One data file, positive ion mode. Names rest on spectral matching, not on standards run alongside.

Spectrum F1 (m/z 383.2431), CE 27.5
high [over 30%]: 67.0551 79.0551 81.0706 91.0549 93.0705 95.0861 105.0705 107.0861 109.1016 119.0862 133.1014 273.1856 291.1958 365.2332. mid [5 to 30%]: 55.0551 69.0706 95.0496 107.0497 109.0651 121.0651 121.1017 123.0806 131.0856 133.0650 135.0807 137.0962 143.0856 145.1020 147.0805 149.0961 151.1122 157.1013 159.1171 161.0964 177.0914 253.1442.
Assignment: Ion formula C21H35O6+; adduct and structure open.
Peaks: 55.0551 = C4H7+; 67.0551 = C5H7+; 69.0706 = C5H9+; 79.0551 = C6H7+; 81.0706 = C6H9+; 91.0549 = C7H7+; 93.0705 = C7H9+; 95.0496 = C6H7O+; 95.0861 = C7H11+; 105.0705 = C8H9+; 107.0497 = C7H7O+; 107.0861 = C8H11+; 109.0651 = C7H9O+; 109.1016 = C8H13+; 119.0862 = C9H11+; 121.0651 = C8H9O+; 121.1017 = C9H13+; 123.0806 = C8H11O+; 131.0856 = C10H11+; 133.0650 = C9H9O+; 133.1014 = C10H13+; 135.0807 = C9H11O+; 137.0962 = C9H13O+; 143.0856 = C11H11+; 145.1020 = C11H13+; 147.0805 = C10H11O+; 149.0961 = C10H13O+; 151.1122 = C10H15O+; 157.1013 = C12H13+; 159.1171 = C12H15+; 161.0964 = C11H13O+; 177.0914 = C11H13O2+; 253.1442 = C14H21O4+; 273.1856 = C18H25O2+; 291.1958 = C18H27O3+; 365.2332 = C21H33O5+

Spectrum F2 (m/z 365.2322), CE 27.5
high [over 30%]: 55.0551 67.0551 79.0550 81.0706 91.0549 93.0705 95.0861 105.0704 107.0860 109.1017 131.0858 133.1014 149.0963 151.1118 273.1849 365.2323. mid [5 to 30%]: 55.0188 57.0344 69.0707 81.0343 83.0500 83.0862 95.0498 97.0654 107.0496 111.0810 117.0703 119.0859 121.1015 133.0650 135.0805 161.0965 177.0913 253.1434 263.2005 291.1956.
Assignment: Ion formula C21H33O5+; adduct and structure open.
Peaks: 55.0188 = C3H3O+; 55.0551 = C4H7+; 57.0344 = C3H5O+; 67.0551 = C5H7+; 69.0707 = C5H9+; 79.0550 = C6H7+; 81.0343 = C5H5O+; 81.0706 = C6H9+; 83.0500 = C5H7O+; 83.0862 = C6H11+; 91.0549 = C7H7+; 93.0705 = C7H9+; 95.0498 = C6H7O+; 95.0861 = C7H11+; 97.0654 = C6H9O+; 105.0704 = C8H9+; 107.0496 = C7H7O+; 107.0860 = C8H11+; 109.1017 = C8H13+; 111.0810 = C7H11O+; 117.0703 = C9H9+; 119.0859 = C9H11+; 121.1015 = C9H13+; 131.0858 = C10H11+; 133.0650 = C9H9O+; 133.1014 = C10H13+; 135.0805 = C9H11O+; 149.0963 = C10H13O+; 151.1118 = C10H15O+; 161.0965 = C11H13O+; 177.0913 = C11H13O2+; 253.1434 = C14H21O4+; 263.2005 = C17H27O2+; 273.1849 = C18H25O2+; 291.1956 = C18H27O3+; 365.2323 = C21H33O5+ precursor

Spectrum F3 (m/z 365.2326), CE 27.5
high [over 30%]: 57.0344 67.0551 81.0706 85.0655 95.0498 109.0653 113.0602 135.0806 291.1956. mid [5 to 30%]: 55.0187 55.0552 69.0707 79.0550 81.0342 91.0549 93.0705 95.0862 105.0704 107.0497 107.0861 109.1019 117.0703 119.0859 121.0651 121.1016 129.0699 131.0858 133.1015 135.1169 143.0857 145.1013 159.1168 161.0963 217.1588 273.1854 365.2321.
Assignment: Ion formula C21H33O5+; adduct and structure open.
Peaks: 55.0187 = C3H3O+; 55.0552 = C4H7+; 57.0344 = C3H5O+; 67.0551 = C5H7+; 69.0707 = C5H9+; 79.0550 = C6H7+; 81.0342 = C5H5O+; 81.0706 = C6H9+; 85.0655 = C5H9O+; 91.0549 = C7H7+; 93.0705 = C7H9+; 95.0498 = C6H7O+; 95.0862 = C7H11+; 105.0704 = C8H9+; 107.0497 = C7H7O+; 107.0861 = C8H11+; 109.0653 = C7H9O+; 109.1019 = C8H13+; 113.0602 = C6H9O2+; 117.0703 = C9H9+; 119.0859 = C9H11+; 121.0651 = C8H9O+; 121.1016 = C9H13+; 129.0699 = C10H9+; 131.0858 = C10H11+; 133.1015 = C10H13+; 135.0806 = C9H11O+; 135.1169 = C10H15+; 143.0857 = C11H11+; 145.1013 = C11H13+; 159.1168 = C12H15+; 161.0963 = C11H13O+; 217.1588 = C15H21O+; 273.1854 = C18H25O2+; 291.1956 = C18H27O3+; 365.2321 = C21H33O5+ precursor

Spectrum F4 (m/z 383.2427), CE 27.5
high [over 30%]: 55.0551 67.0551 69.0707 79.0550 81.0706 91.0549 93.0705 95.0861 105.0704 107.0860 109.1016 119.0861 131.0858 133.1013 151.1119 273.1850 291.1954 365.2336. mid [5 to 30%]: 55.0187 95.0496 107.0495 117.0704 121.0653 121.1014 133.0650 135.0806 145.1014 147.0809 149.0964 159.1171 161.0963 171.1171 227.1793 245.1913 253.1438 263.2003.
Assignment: Ion formula C21H35O6+; adduct and structure open.
Peaks: 55.0187 = C3H3O+; 55.0551 = C4H7+; 67.0551 = C5H7+; 69.0707 = C5H9+; 79.0550 = C6H7+; 81.0706 = C6H9+; 91.0549 = C7H7+; 93.0705 = C7H9+; 95.0496 = C6H7O+; 95.0861 = C7H11+; 105.0704 = C8H9+; 107.0495 = C7H7O+; 107.0860 = C8H11+; 109.1016 = C8H13+; 117.0704 = C9H9+; 119.0861 = C9H11+; 121.0653 = C8H9O+; 121.1014 = C9H13+; 131.0858 = C10H11+; 133.0650 = C9H9O+; 133.1013 = C10H13+; 135.0806 = C9H11O+; 145.1014 = C11H13+; 147.0809 = C10H11O+; 149.0964 = C10H13O+; 151.1119 = C10H15O+; 159.1171 = C12H15+; 161.0963 = C11H13O+; 171.1171 = C13H15+; 245.1913 = C17H25O+; 253.1438 = C14H21O4+; 263.2003 = C17H27O2+; 273.1850 = C18H25O2+; 291.1954 = C18H27O3+; 365.2336 = C21H33O5+

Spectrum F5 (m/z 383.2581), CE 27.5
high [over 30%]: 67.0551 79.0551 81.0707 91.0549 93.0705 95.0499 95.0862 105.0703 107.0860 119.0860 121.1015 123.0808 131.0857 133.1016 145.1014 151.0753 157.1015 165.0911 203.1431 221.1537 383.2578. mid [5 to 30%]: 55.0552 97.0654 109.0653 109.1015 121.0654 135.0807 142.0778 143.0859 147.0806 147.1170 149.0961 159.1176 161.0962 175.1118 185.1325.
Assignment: C25H35O3+; most likely C25H34O3 as [M+H]+. No structure assigned.
Peaks: 55.0552 = C4H7+; 67.0551 = C5H7+; 79.0551 = C6H7+; 81.0707 = C6H9+; 91.0549 = C7H7+; 93.0705 = C7H9+; 95.0499 = C6H7O+; 95.0862 = C7H11+; 97.0654 = C6H9O+; 105.0703 = C8H9+; 107.0860 = C8H11+; 109.0653 = C7H9O+; 109.1015 = C8H13+; 119.0860 = C9H11+; 121.0654 = C8H9O+; 121.1015 = C9H13+; 123.0808 = C8H11O+; 131.0857 = C10H11+; 133.1016 = C10H13+; 135.0807 = C9H11O+; 142.0778 = C11H10+•; 143.0859 = C11H11+; 145.1014 = C11H13+; 147.0806 = C10H11O+; 147.1170 = C11H15+; 149.0961 = C10H13O+; 151.0753 = C9H11O2+; 157.1015 = C12H13+; 159.1176 = C12H15+; 161.0962 = C11H13O+; 165.0911 = C10H13O2+; 175.1118 = C12H15O+; 185.1325 = C14H17+; 203.1431 = C14H19O+; 221.1537 = C14H21O2+; 383.2578 = C25H35O3+ precursor
Structure candidates for C25H34O3 [M+H]+, most likely first: 5,6-epoxy-3-hydroxy-5,6-dihydro-12'-apo-beta-caroten-12'-al, CC(C=O)=CC=CC=C(C)C=CC=C(C)C=CC12OC1(C)CC(O)CC2(C)C (0.25); CC(C=O)=CC=CC=C(C)C=CC=C(C)C=C=C1C(C)(C)CC(O)CC1(C)O (0.04); CC(C=CC=C(C)C=CC1=C(C)C(=O)C(O)CC1(C)C)=CC=CC=C(C)CO (in silico) (0.03); other (0.68)

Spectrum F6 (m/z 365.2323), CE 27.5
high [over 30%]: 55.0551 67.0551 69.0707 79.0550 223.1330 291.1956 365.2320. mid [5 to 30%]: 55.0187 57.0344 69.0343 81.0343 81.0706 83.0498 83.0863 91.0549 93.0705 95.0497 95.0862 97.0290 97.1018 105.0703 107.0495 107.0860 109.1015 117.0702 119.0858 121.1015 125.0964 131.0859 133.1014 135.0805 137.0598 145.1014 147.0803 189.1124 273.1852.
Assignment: Ion formula C21H33O5+; adduct and structure open.
Peaks: 55.0187 = C3H3O+; 55.0551 = C4H7+; 57.0344 = C3H5O+; 67.0551 = C5H7+; 69.0343 = C4H5O+; 69.0707 = C5H9+; 79.0550 = C6H7+; 81.0343 = C5H5O+; 81.0706 = C6H9+; 83.0498 = C5H7O+; 83.0863 = C6H11+; 91.0549 = C7H7+; 93.0705 = C7H9+; 95.0497 = C6H7O+; 95.0862 = C7H11+; 97.0290 = C5H5O2+; 97.1018 = C7H13+; 105.0703 = C8H9+; 107.0495 = C7H7O+; 107.0860 = C8H11+; 109.1015 = C8H13+; 117.0702 = C9H9+; 119.0858 = C9H11+; 121.1015 = C9H13+; 125.0964 = C8H13O+; 131.0859 = C10H11+; 133.1014 = C10H13+; 135.0805 = C9H11O+; 137.0598 = C8H9O2+; 145.1014 = C11H13+; 147.0803 = C10H11O+; 189.1124 = C9H17O4+; 223.1330 = C13H19O3+; 273.1852 = C18H25O2+; 291.1956 = C18H27O3+; 365.2320 = C21H33O5+ precursor

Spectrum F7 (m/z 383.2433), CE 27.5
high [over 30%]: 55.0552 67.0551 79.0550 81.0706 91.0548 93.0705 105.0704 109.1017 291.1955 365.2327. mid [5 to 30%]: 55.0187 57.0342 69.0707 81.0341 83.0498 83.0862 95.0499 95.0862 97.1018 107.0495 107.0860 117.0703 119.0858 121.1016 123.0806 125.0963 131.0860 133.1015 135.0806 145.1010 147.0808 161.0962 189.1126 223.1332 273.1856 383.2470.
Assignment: Ion formula C21H35O6+; adduct and structure open.
Peaks: 55.0187 = C3H3O+; 55.0552 = C4H7+; 57.0342 = C3H5O+; 67.0551 = C5H7+; 69.0707 = C5H9+; 79.0550 = C6H7+; 81.0341 = C5H5O+; 81.0706 = C6H9+; 83.0498 = C5H7O+; 83.0862 = C6H11+; 91.0548 = C7H7+; 93.0705 = C7H9+; 95.0499 = C6H7O+; 95.0862 = C7H11+; 97.1018 = C7H13+; 105.0704 = C8H9+; 107.0495 = C7H7O+; 107.0860 = C8H11+; 109.1017 = C8H13+; 117.0703 = C9H9+; 119.0858 = C9H11+; 121.1016 = C9H13+; 123.0806 = C8H11O+; 125.0963 = C8H13O+; 131.0860 = C10H11+; 133.1015 = C10H13+; 135.0806 = C9H11O+; 145.1010 = C11H13+; 147.0808 = C10H11O+; 161.0962 = C11H13O+; 189.1126 = C9H17O4+; 223.1332 = C13H19O3+; 273.1856 = C18H25O2+; 291.1955 = C18H27O3+; 365.2327 = C21H33O5+; 383.2470 = C21H35O6+ precursor

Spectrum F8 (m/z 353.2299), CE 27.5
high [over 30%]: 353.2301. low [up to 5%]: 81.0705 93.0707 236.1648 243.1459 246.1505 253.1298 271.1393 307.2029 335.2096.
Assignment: No annotation.

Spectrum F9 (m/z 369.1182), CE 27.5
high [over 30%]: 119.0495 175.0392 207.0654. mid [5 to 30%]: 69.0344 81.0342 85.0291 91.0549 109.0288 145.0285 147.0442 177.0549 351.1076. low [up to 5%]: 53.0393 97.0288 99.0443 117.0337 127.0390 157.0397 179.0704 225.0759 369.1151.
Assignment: Ion formula C17H21O9+; adduct and structure open.
Peaks: 69.0344 = C4H5O+; 81.0342 = C5H5O+; 85.0291 = C4H5O2+; 91.0549 = C7H7+; 109.0288 = C6H5O2+; 117.0337 = C8H5O+; 119.0495 = C8H7O+; 145.0285 = C9H5O2+; 147.0442 = C9H7O2+; 175.0392 = C10H7O3+; 177.0549 = C10H9O3+; 207.0654 = C11H11O4+; 351.1076 = C17H19O8+; 369.1151 = C17H21O9+ precursor
Structure candidates for C17H22O10 [M+H-H2O]+, most likely first: COc1cc(C=CC(=O)OC2C(O)C(O)OC(CO)C2O)cc(OC)c1O (0.06); Sinapoylhexoside, COc1cc(C=CC(=O)OC2OC(CO)C(O)C(O)C2O)cc(OC)c1O (0.05); COc1cc(C=CC(=O)OCC2OC(O)C(O)C(O)C2O)cc(OC)c1O (0.04); other (0.85)

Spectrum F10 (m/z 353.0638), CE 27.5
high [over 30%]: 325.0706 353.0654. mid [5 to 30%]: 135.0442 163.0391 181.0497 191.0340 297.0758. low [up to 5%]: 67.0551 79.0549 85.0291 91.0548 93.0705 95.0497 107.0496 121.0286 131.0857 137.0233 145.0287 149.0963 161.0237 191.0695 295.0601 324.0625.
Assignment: No annotation.

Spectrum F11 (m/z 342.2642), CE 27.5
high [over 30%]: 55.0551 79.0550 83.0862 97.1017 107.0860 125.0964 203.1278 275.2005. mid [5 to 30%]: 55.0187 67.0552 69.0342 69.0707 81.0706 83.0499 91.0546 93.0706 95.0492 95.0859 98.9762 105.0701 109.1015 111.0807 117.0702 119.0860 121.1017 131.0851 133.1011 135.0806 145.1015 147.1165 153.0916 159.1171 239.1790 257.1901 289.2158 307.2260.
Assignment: C19H36NO4+; most likely C19H32O4 as [M+NH4]+. No structure assigned.
Peaks: 55.0187 = C3H3O+; 55.0551 = C4H7+; 67.0552 = C5H7+; 69.0342 = C4H5O+; 69.0707 = C5H9+; 79.0550 = C6H7+; 81.0706 = C6H9+; 83.0499 = C5H7O+; 83.0862 = C6H11+; 91.0546 = C7H7+; 93.0706 = C7H9+; 95.0492 = C6H7O+; 95.0859 = C7H11+; 97.1017 = C7H13+; 105.0701 = C8H9+; 107.0860 = C8H11+; 109.1015 = C8H13+; 111.0807 = C7H11O+; 117.0702 = C9H9+; 119.0860 = C9H11+; 121.1017 = C9H13+; 125.0964 = C8H13O+; 131.0851 = C10H11+; 133.1011 = C10H13+; 135.0806 = C9H11O+; 145.1015 = C11H13+; 147.1165 = C11H15+; 153.0916 = C9H13O2+; 159.1171 = C12H15+; 203.1278 = C10H19O4+; 239.1790 = C18H23+; 257.1901 = C18H25O+; 275.2005 = C18H27O2+; 289.2158 = C19H29O2+

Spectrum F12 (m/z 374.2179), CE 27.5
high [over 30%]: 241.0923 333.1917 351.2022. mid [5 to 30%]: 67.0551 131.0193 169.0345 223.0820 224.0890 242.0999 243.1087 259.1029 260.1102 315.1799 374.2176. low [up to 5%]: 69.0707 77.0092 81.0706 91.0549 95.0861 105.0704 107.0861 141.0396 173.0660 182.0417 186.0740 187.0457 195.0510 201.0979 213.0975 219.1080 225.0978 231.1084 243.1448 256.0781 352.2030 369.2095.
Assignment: Unknown.

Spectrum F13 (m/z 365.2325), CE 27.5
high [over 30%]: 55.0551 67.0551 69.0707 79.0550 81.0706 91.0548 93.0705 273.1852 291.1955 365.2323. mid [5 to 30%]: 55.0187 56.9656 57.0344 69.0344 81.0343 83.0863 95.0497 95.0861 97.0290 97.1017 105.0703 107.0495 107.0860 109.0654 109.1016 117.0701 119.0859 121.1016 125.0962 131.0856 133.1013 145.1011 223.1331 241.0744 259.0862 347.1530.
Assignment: Ion formula C21H33O5+; adduct and structure open.
Peaks: 55.0187 = C3H3O+; 55.0551 = C4H7+; 57.0344 = C3H5O+; 67.0551 = C5H7+; 69.0344 = C4H5O+; 69.0707 = C5H9+; 79.0550 = C6H7+; 81.0343 = C5H5O+; 81.0706 = C6H9+; 83.0863 = C6H11+; 91.0548 = C7H7+; 93.0705 = C7H9+; 95.0497 = C6H7O+; 95.0861 = C7H11+; 97.0290 = C5H5O2+; 97.1017 = C7H13+; 105.0703 = C8H9+; 107.0495 = C7H7O+; 107.0860 = C8H11+; 109.0654 = C7H9O+; 109.1016 = C8H13+; 117.0701 = C9H9+; 119.0859 = C9H11+; 121.1016 = C9H13+; 125.0962 = C8H13O+; 131.0856 = C10H11+; 133.1013 = C10H13+; 145.1011 = C11H13+; 223.1331 = C13H19O3+; 273.1852 = C18H25O2+; 291.1955 = C18H27O3+; 365.2323 = C21H33O5+ precursor

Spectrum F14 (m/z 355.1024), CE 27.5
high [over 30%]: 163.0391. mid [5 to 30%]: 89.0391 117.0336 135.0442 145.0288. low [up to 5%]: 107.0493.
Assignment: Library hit: Chlorogenic Acid; C16H18O9; [M+H]+; O=C(C=Cc1ccc(O)c(O)c1)OC1CC(O)(C(=O)O)CC(O)C1O. Alternative with the same formula: Cryptochlorogenic acid (O=C(C=Cc1ccc(O)c(O)c1)OC1C(O)CC(O)(C(=O)O)CC1O). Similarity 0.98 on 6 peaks.
Peaks: 89.0391 = C7H5+; 107.0493 = C7H7O+; 117.0336 = C8H5O+; 135.0442 = C8H7O2+; 145.0288 = C9H5O2+; 163.0391 = C9H7O3+

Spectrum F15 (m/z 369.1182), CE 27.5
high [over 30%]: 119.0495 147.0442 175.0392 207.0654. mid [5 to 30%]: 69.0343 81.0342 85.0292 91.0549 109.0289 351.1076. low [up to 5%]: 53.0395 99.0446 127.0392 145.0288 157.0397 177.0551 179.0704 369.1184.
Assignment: Ion formula C17H21O9+; adduct and structure open.
Peaks: 69.0343 = C4H5O+; 81.0342 = C5H5O+; 85.0292 = C4H5O2+; 91.0549 = C7H7+; 109.0289 = C6H5O2+; 119.0495 = C8H7O+; 147.0442 = C9H7O2+; 175.0392 = C10H7O3+; 207.0654 = C11H11O4+; 351.1076 = C17H19O8+; 369.1184 = C17H21O9+ precursor

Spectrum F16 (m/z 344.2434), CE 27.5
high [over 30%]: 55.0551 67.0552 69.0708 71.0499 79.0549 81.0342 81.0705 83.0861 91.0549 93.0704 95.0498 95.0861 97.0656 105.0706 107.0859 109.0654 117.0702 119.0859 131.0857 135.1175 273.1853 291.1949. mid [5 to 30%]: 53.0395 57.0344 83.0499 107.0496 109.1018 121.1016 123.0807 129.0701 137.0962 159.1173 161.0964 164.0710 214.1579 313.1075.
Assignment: Ion formula C18H34NO5+; adduct and structure open.
Peaks: 53.0395 = C4H5+; 55.0551 = C4H7+; 57.0344 = C3H5O+; 67.0552 = C5H7+; 69.0708 = C5H9+; 71.0499 = C4H7O+; 79.0549 = C6H7+; 81.0342 = C5H5O+; 81.0705 = C6H9+; 83.0499 = C5H7O+; 83.0861 = C6H11+; 91.0549 = C7H7+; 93.0704 = C7H9+; 95.0498 = C6H7O+; 95.0861 = C7H11+; 97.0656 = C6H9O+; 105.0706 = C8H9+; 107.0496 = C7H7O+; 107.0859 = C8H11+; 109.0654 = C7H9O+; 109.1018 = C8H13+; 117.0702 = C9H9+; 119.0859 = C9H11+; 121.1016 = C9H13+; 123.0807 = C8H11O+; 129.0701 = C10H9+; 131.0857 = C10H11+; 135.1175 = C10H15+; 137.0962 = C9H13O+; 159.1173 = C12H15+; 161.0964 = C11H13O+; 164.0710 = C9H10NO2+; 273.1853 = C18H25O2+

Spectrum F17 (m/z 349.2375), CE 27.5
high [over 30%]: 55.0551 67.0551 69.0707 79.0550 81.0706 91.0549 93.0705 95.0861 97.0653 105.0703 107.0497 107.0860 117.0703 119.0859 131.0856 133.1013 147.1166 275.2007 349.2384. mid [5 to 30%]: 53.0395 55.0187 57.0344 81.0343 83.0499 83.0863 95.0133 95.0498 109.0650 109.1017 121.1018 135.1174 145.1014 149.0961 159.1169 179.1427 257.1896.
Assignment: Ion formula C21H33O4+; adduct and structure open.
Peaks: 53.0395 = C4H5+; 55.0187 = C3H3O+; 55.0551 = C4H7+; 57.0344 = C3H5O+; 67.0551 = C5H7+; 69.0707 = C5H9+; 79.0550 = C6H7+; 81.0343 = C5H5O+; 81.0706 = C6H9+; 83.0499 = C5H7O+; 83.0863 = C6H11+; 91.0549 = C7H7+; 93.0705 = C7H9+; 95.0133 = C5H3O2+; 95.0498 = C6H7O+; 95.0861 = C7H11+; 97.0653 = C6H9O+; 105.0703 = C8H9+; 107.0497 = C7H7O+; 107.0860 = C8H11+; 109.0650 = C7H9O+; 109.1017 = C8H13+; 117.0703 = C9H9+; 119.0859 = C9H11+; 121.1018 = C9H13+; 131.0856 = C10H11+; 133.1013 = C10H13+; 135.1174 = C10H15+; 145.1014 = C11H13+; 147.1166 = C11H15+; 149.0961 = C10H13O+; 159.1169 = C12H15+; 179.1427 = C12H19O+; 257.1896 = C18H25O+; 275.2007 = C18H27O2+; 349.2384 = C21H33O4+ precursor
Structure candidates for C21H34O5 [M+H-H2O]+, most likely first: CCC=CCC1C(=O)C=CC1CCCCCCCC(=O)OCC(O)CO (0.38); other (0.62)

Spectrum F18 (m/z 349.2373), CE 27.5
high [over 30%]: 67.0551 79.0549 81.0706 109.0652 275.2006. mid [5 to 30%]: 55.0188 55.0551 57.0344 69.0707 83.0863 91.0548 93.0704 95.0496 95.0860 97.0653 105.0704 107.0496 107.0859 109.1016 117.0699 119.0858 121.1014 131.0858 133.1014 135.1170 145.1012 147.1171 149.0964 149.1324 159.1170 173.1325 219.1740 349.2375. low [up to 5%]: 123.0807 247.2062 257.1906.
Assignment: Ion formula C21H33O4+; adduct and structure open.
Peaks: 55.0188 = C3H3O+; 55.0551 = C4H7+; 57.0344 = C3H5O+; 67.0551 = C5H7+; 69.0707 = C5H9+; 79.0549 = C6H7+; 81.0706 = C6H9+; 83.0863 = C6H11+; 91.0548 = C7H7+; 93.0704 = C7H9+; 95.0496 = C6H7O+; 95.0860 = C7H11+; 97.0653 = C6H9O+; 105.0704 = C8H9+; 107.0496 = C7H7O+; 107.0859 = C8H11+; 109.0652 = C7H9O+; 109.1016 = C8H13+; 117.0699 = C9H9+; 119.0858 = C9H11+; 121.1014 = C9H13+; 123.0807 = C8H11O+; 131.0858 = C10H11+; 133.1014 = C10H13+; 135.1170 = C10H15+; 145.1012 = C11H13+; 147.1171 = C11H15+; 149.0964 = C10H13O+; 149.1324 = C11H17+; 159.1170 = C12H15+; 173.1325 = C13H17+; 219.1740 = C15H23O+; 247.2062 = C17H27O+; 257.1906 = C18H25O+; 275.2006 = C18H27O2+; 349.2375 = C21H33O4+ precursor
Structure candidates for C21H34O5 [M+H-H2O]+, most likely first: CCC=CCC1C(=O)C=CC1CCCCCCCC(=O)OCC(O)CO (0.38); other (0.62)

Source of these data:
Study organism: Phyllostachys edulis
MS platform: Q Exactive
Study: Reference metabolome of Phyllostachys edulis, several tissues, redundant spectra removed
